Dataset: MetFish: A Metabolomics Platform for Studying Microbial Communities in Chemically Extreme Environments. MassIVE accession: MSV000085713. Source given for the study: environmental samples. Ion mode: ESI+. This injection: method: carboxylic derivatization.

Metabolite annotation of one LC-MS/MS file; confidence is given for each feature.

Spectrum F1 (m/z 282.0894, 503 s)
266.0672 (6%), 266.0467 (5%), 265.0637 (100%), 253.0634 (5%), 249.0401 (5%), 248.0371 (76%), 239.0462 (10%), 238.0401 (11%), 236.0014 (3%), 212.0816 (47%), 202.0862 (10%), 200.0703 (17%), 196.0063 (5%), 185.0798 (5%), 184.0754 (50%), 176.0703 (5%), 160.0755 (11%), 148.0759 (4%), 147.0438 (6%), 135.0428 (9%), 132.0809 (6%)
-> Fragment formulas: 265.0637 C12H13N2O3S+, 212.0816 C12H10N3O+. Ion C12H16N3O3S+; neutral C12H15N3O3S, RDBE 7; structure open.

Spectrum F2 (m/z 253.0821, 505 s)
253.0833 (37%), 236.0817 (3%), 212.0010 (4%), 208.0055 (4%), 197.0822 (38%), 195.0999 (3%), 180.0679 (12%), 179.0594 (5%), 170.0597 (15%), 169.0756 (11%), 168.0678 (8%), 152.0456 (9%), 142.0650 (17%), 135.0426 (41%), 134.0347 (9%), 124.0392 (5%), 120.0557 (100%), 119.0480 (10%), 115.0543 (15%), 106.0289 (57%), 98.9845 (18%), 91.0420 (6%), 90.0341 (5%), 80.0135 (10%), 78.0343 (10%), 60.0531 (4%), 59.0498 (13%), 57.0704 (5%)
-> Peaks explained: 120.0557 C6H6N3+, 106.0289 C6H4NO+. Likely formula C12H8N6O ([M+H]+, ion C12H9N6O+). (p = 0.96).
Ranked candidates for C12H8N6O [M+H]+: 1-(benzotriazol-1-yloxy)benzotriazole, c1ccc2c(c1)nnn2On1nnc2ccccc21 0.25; 5-(2H-benzotriazol-5-yloxy)-2H-benzotriazole, c1cc2n[nH]nc2cc1Oc1ccc2n[nH]nc2c1 0.05; none of these 0.70

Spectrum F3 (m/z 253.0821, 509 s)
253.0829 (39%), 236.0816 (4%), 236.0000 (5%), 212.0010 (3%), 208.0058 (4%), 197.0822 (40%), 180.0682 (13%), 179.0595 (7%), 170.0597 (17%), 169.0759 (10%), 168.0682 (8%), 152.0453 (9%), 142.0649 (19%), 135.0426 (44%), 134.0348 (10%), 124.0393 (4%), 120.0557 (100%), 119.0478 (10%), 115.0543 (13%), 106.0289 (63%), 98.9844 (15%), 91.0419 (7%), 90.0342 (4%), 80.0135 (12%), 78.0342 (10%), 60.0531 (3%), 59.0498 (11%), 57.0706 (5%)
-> Likely formula C12H8N6O ([M+H]+, ion C12H9N6O+). (p = 0.96).
Ranked candidates for C12H8N6O [M+H]+: 1-(benzotriazol-1-yloxy)benzotriazole, c1ccc2c(c1)nnn2On1nnc2ccccc21 0.25; 5-(2H-benzotriazol-5-yloxy)-2H-benzotriazole, c1cc2n[nH]nc2cc1Oc1ccc2n[nH]nc2c1 0.05; none of these 0.70

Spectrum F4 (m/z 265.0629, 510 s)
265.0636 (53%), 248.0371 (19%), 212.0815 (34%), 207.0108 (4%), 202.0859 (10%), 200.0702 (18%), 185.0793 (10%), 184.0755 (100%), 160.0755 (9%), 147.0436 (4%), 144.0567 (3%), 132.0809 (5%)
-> No confident match or formula.

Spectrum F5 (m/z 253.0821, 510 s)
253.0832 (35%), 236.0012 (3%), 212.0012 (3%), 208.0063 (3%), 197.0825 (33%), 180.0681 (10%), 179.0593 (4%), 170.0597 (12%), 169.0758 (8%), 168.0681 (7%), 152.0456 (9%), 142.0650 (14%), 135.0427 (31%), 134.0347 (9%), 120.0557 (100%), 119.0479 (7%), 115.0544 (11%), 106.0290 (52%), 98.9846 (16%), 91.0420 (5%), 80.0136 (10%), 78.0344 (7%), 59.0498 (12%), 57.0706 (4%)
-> Likely formula C12H8N6O ([M+H]+, ion C12H9N6O+). Class: Benzotriazoles. (p = 0.96).
Ranked candidates for C12H8N6O [M+H]+: 1-(benzotriazol-1-yloxy)benzotriazole, c1ccc2c(c1)nnn2On1nnc2ccccc21 0.25; 5-(2H-benzotriazol-5-yloxy)-2H-benzotriazole, c1cc2n[nH]nc2cc1Oc1ccc2n[nH]nc2c1 0.05; none of these 0.70

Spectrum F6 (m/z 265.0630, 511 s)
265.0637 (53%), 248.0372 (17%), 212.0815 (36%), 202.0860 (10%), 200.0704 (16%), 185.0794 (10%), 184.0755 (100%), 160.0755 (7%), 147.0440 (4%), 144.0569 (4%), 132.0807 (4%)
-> Unknown.

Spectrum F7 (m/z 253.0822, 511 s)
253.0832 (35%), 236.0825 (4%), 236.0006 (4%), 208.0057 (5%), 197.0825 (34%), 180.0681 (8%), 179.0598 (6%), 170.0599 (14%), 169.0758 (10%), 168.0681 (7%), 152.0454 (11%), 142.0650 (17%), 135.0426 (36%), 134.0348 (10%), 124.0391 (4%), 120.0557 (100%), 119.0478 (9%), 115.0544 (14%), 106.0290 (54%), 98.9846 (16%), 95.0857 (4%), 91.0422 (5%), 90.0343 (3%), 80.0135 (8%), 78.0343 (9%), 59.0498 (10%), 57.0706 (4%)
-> Assigned ions: 197.0825 C11H9N4+, 134.0348 C6H4N3O+, 120.0557 C6H6N3+, 106.0290 C6H4NO+. Likely formula C12H8N6O ([M+H]+, ion C12H9N6O+). (p = 0.96).
Ranked candidates for C12H8N6O [M+H]+: 1-(benzotriazol-1-yloxy)benzotriazole, c1ccc2c(c1)nnn2On1nnc2ccccc21 0.25; 5-(2H-benzotriazol-5-yloxy)-2H-benzotriazole, c1cc2n[nH]nc2cc1Oc1ccc2n[nH]nc2c1 0.05; none of these 0.70

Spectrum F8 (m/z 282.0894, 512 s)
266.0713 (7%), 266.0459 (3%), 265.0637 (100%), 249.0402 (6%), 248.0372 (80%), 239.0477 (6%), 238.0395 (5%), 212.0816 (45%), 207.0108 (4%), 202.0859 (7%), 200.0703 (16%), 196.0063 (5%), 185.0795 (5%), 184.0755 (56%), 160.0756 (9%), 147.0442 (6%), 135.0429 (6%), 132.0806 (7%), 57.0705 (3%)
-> Assigned ions: 265.0637 C12H13N2O3S+, 212.0816 C12H10N3O+. Level 4: C12H15N3O3S | [M+H]+.

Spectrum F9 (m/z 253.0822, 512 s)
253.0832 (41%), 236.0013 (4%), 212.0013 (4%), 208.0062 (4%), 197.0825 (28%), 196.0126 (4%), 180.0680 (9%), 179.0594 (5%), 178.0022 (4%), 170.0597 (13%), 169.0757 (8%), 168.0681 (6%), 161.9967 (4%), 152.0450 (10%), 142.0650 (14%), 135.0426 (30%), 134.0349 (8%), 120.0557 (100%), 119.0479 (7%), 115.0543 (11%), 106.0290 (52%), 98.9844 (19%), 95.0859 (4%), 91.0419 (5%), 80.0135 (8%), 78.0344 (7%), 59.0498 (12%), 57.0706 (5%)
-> Peaks explained: 197.0825 C11H9N4+, 134.0349 C6H4N3O+, 120.0557 C6H6N3+, 106.0290 C6H4NO+, 80.0135 C4H2NO+, 78.0344 C5H4N+. Likely formula C12H8N6O ([M+H]+, ion C12H9N6O+). (p = 0.95).
Ranked candidates for C12H8N6O [M+H]+: 1-(benzotriazol-1-yloxy)benzotriazole, c1ccc2c(c1)nnn2On1nnc2ccccc21 0.25; 5-(2H-benzotriazol-5-yloxy)-2H-benzotriazole, c1cc2n[nH]nc2cc1Oc1ccc2n[nH]nc2c1 0.05; none of these 0.70

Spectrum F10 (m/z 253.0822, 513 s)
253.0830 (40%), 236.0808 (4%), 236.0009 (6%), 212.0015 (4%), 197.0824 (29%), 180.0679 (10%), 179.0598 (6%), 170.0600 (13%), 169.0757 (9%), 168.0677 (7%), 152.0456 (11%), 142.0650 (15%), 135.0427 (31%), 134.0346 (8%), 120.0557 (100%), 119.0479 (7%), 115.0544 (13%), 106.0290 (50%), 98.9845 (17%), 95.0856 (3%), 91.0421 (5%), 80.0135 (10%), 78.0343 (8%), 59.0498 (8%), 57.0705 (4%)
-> Main product ions: 120.0557 C6H6N3+, 106.0290 C6H4NO+. Likely formula C12H8N6O ([M+H]+, ion C12H9N6O+). (p = 0.96).
Ranked candidates for C12H8N6O [M+H]+: 1-(benzotriazol-1-yloxy)benzotriazole, c1ccc2c(c1)nnn2On1nnc2ccccc21 0.25; 5-(2H-benzotriazol-5-yloxy)-2H-benzotriazole, c1cc2n[nH]nc2cc1Oc1ccc2n[nH]nc2c1 0.05; none of these 0.70

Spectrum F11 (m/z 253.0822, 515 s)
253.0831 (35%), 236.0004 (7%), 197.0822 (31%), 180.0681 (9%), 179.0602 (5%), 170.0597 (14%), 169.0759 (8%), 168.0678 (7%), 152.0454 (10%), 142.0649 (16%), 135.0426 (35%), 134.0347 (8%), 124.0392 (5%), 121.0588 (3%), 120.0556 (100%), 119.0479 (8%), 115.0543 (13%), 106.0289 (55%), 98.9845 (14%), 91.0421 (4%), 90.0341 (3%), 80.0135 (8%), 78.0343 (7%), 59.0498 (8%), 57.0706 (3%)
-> Assigned ions: 120.0556 C6H6N3+, 106.0289 C6H4NO+. Likely formula C12H8N6O ([M+H]+, ion C12H9N6O+). (p = 0.96).
Ranked candidates for C12H8N6O [M+H]+: 1-(benzotriazol-1-yloxy)benzotriazole, c1ccc2c(c1)nnn2On1nnc2ccccc21 0.25; 5-(2H-benzotriazol-5-yloxy)-2H-benzotriazole, c1cc2n[nH]nc2cc1Oc1ccc2n[nH]nc2c1 0.05; none of these 0.70

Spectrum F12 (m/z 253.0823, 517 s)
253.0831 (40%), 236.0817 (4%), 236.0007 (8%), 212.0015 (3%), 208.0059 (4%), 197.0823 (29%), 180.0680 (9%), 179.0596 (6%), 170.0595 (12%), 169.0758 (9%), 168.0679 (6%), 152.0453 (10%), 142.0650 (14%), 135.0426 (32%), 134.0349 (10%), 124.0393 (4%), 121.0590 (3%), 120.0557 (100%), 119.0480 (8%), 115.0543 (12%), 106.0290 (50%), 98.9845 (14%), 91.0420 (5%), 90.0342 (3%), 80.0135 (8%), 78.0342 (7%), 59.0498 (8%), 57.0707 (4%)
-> Fragments: 120.0557 C6H6N3+, 106.0290 C6H4NO+. Likely formula C12H8N6O ([M+H]+, ion C12H9N6O+). (p = 0.96).
Ranked candidates for C12H8N6O [M+H]+: 1-(benzotriazol-1-yloxy)benzotriazole, c1ccc2c(c1)nnn2On1nnc2ccccc21 0.25; 5-(2H-benzotriazol-5-yloxy)-2H-benzotriazole, c1cc2n[nH]nc2cc1Oc1ccc2n[nH]nc2c1 0.05; none of these 0.70

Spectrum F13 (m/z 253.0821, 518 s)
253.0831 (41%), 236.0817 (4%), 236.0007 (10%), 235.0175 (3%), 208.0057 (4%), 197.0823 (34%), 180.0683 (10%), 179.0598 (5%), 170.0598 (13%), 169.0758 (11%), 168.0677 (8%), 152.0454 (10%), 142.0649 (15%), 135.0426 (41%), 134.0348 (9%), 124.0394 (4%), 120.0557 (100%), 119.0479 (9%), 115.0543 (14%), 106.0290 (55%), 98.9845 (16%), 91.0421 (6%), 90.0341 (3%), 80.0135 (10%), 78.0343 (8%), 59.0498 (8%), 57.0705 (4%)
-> Peaks explained: 197.0823 C11H9N4+, 120.0557 C6H6N3+, 106.0290 C6H4NO+. Likely formula C12H8N6O ([M+H]+, ion C12H9N6O+). (p = 0.96).
Ranked candidates for C12H8N6O [M+H]+: 1-(benzotriazol-1-yloxy)benzotriazole, c1ccc2c(c1)nnn2On1nnc2ccccc21 0.25; 5-(2H-benzotriazol-5-yloxy)-2H-benzotriazole, c1cc2n[nH]nc2cc1Oc1ccc2n[nH]nc2c1 0.05; none of these 0.70

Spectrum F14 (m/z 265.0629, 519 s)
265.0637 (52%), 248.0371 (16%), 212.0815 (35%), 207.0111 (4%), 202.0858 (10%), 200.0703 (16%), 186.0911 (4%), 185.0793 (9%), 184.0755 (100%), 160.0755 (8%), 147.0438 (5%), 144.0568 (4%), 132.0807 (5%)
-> No annotation.

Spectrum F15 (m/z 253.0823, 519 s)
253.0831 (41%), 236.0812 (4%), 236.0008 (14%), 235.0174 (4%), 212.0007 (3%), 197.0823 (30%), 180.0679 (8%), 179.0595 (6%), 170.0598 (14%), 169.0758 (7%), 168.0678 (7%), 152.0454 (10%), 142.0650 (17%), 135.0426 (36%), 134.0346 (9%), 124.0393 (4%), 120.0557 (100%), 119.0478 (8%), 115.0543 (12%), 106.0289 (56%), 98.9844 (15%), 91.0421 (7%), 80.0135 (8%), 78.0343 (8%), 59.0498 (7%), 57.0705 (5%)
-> Fragment formulas: 197.0823 C11H9N4+, 120.0557 C6H6N3+, 106.0289 C6H4NO+. Likely formula C12H8N6O ([M+H]+, ion C12H9N6O+). (p = 0.96).
Ranked candidates for C12H8N6O [M+H]+: 1-(benzotriazol-1-yloxy)benzotriazole, c1ccc2c(c1)nnn2On1nnc2ccccc21 0.25; 5-(2H-benzotriazol-5-yloxy)-2H-benzotriazole, c1cc2n[nH]nc2cc1Oc1ccc2n[nH]nc2c1 0.05; none of these 0.70

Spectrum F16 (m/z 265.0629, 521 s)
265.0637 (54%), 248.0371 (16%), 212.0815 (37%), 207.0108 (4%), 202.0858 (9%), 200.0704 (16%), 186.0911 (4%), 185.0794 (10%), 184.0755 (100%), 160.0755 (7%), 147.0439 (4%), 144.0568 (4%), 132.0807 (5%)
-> Unassigned.

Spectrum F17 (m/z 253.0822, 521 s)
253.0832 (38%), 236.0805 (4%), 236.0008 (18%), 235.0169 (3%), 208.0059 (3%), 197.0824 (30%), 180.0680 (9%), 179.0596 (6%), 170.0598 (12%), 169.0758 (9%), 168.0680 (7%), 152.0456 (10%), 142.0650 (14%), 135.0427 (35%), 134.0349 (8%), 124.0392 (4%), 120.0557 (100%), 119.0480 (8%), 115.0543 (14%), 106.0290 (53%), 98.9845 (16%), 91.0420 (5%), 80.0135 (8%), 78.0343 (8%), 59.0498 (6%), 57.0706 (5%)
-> Main product ions: 197.0824 C11H9N4+, 120.0557 C6H6N3+, 106.0290 C6H4NO+, 80.0135 C4H2NO+. Likely formula C12H8N6O ([M+H]+, ion C12H9N6O+). (p = 0.96).
Ranked candidates for C12H8N6O [M+H]+: 1-(benzotriazol-1-yloxy)benzotriazole, c1ccc2c(c1)nnn2On1nnc2ccccc21 0.25; 5-(2H-benzotriazol-5-yloxy)-2H-benzotriazole, c1cc2n[nH]nc2cc1Oc1ccc2n[nH]nc2c1 0.05; none of these 0.70

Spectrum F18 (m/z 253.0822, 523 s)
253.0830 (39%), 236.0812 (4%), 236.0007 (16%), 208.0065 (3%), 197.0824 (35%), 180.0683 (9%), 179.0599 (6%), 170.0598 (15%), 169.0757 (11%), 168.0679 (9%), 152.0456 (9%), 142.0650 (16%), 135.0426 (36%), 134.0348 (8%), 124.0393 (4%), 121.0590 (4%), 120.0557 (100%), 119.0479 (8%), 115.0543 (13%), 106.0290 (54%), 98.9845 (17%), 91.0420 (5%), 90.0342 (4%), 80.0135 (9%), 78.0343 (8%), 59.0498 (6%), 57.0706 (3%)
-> Likely formula C12H8N6O ([M+H]+, ion C12H9N6O+). (p = 0.96).
Ranked candidates for C12H8N6O [M+H]+: 1-(benzotriazol-1-yloxy)benzotriazole, c1ccc2c(c1)nnn2On1nnc2ccccc21 0.25; 5-(2H-benzotriazol-5-yloxy)-2H-benzotriazole, c1cc2n[nH]nc2cc1Oc1ccc2n[nH]nc2c1 0.05; none of these 0.70

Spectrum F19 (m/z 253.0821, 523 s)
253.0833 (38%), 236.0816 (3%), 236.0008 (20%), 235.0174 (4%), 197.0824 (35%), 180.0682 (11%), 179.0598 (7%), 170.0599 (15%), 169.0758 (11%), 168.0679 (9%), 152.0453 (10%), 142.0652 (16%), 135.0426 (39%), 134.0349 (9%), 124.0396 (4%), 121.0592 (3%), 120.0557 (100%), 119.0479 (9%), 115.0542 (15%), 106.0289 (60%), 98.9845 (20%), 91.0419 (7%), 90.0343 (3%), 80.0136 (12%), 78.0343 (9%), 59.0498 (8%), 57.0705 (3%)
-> Fragments: 120.0557 C6H6N3+, 106.0289 C6H4NO+. Likely formula C12H8N6O ([M+H]+, ion C12H9N6O+). (p = 0.96).
Ranked candidates for C12H8N6O [M+H]+: 1-(benzotriazol-1-yloxy)benzotriazole, c1ccc2c(c1)nnn2On1nnc2ccccc21 0.25; 5-(2H-benzotriazol-5-yloxy)-2H-benzotriazole, c1cc2n[nH]nc2cc1Oc1ccc2n[nH]nc2c1 0.05; none of these 0.70

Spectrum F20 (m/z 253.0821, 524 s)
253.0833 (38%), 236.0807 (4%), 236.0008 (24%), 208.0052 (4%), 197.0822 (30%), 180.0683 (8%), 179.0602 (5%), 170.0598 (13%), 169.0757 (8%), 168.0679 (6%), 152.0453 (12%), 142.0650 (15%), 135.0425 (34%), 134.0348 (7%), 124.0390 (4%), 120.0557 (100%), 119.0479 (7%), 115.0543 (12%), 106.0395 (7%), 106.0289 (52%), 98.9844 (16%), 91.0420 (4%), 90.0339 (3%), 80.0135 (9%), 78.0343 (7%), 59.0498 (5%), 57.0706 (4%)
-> Fragments: 120.0557 C6H6N3+, 106.0289 C6H4NO+. Likely formula C12H8N6O ([M+H]+, ion C12H9N6O+). (p = 0.95).
Ranked candidates for C12H8N6O [M+H]+: 1-(benzotriazol-1-yloxy)benzotriazole, c1ccc2c(c1)nnn2On1nnc2ccccc21 0.25; 5-(2H-benzotriazol-5-yloxy)-2H-benzotriazole, c1cc2n[nH]nc2cc1Oc1ccc2n[nH]nc2c1 0.05; none of these 0.70

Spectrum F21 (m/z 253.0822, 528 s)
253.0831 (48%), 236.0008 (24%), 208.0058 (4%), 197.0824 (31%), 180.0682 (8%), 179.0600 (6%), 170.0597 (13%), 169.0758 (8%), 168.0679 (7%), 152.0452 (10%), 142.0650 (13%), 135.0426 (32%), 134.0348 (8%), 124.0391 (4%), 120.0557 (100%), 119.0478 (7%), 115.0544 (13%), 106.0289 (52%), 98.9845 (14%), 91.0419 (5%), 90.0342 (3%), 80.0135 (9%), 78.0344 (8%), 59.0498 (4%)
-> Assigned ions: 120.0557 C6H6N3+, 106.0289 C6H4NO+. Likely formula C12H8N6O ([M+H]+, ion C12H9N6O+). Class: Benzotriazoles. (p = 0.95).
Ranked candidates for C12H8N6O [M+H]+: 1-(benzotriazol-1-yloxy)benzotriazole, c1ccc2c(c1)nnn2On1nnc2ccccc21 0.25; 5-(2H-benzotriazol-5-yloxy)-2H-benzotriazole, c1cc2n[nH]nc2cc1Oc1ccc2n[nH]nc2c1 0.05; none of these 0.70

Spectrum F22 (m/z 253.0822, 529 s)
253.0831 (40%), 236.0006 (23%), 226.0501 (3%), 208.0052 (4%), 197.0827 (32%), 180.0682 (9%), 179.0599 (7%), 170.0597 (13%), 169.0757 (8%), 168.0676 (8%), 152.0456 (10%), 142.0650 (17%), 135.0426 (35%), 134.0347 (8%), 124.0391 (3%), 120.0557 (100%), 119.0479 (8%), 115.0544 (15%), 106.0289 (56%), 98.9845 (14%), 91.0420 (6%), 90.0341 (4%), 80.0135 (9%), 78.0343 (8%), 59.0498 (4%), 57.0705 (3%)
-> Assigned ions: 197.0827 C11H9N4+, 120.0557 C6H6N3+, 106.0289 C6H4NO+, 80.0135 C4H2NO+. Likely formula C12H8N6O ([M+H]+, ion C12H9N6O+). (p = 0.96).
Ranked candidates for C12H8N6O [M+H]+: 1-(benzotriazol-1-yloxy)benzotriazole, c1ccc2c(c1)nnn2On1nnc2ccccc21 0.25; 5-(2H-benzotriazol-5-yloxy)-2H-benzotriazole, c1cc2n[nH]nc2cc1Oc1ccc2n[nH]nc2c1 0.05; none of these 0.70
